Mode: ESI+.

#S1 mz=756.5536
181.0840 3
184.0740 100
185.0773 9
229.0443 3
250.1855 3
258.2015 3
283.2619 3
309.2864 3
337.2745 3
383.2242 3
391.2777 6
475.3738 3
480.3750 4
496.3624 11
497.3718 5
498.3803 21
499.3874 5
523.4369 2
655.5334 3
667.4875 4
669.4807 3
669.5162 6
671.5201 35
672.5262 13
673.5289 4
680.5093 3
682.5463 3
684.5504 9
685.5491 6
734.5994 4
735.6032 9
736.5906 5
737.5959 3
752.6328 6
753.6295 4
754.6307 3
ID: [M+H]+ of PC 34:3, C42H78NO8P (rule-based lipid annotation). It comes off at 715 s.

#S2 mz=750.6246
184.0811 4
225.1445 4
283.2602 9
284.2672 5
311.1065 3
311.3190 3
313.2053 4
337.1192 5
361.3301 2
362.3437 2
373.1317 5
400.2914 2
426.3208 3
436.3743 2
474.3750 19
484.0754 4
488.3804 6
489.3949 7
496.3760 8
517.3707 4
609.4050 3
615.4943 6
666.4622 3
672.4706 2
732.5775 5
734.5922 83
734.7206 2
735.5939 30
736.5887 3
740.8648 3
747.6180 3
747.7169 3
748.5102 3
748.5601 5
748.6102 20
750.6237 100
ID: The ion is C45H84NO7+. It comes off at 691 s.

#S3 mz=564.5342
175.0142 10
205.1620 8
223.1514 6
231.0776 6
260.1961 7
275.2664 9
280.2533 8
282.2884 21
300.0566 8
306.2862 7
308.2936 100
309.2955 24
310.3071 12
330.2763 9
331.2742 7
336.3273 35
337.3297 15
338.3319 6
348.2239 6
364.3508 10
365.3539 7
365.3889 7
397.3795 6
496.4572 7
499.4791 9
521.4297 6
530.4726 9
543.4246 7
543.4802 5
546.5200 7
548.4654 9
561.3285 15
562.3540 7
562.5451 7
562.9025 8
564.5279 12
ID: Assigned ions: 336.3273 C22H42NO+, 308.2936 C20H38NO+. The ion is C36H70NO3+. It comes off at 687 s.

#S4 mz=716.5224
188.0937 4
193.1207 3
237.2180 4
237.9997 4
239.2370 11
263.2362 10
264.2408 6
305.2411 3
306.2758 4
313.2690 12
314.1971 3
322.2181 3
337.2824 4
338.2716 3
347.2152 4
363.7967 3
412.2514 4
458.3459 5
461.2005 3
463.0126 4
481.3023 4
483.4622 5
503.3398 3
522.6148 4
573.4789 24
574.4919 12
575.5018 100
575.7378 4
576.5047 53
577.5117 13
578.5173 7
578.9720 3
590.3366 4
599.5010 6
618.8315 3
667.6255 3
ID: Fragments are those of a phosphatidylethanolamine. Mass fits PE 34:2, C39H74NO8P, as [M+H]+. It comes off at 731 s.

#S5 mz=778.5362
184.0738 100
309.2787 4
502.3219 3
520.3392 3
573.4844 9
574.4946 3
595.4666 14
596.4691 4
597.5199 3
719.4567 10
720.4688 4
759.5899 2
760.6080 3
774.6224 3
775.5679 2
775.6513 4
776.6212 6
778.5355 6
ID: phosphatidylcholine; PC 36:6; C44H76NO8P; [M+H]+. It comes off at 705 s.

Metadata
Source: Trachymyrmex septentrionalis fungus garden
MS platform: maXis
Run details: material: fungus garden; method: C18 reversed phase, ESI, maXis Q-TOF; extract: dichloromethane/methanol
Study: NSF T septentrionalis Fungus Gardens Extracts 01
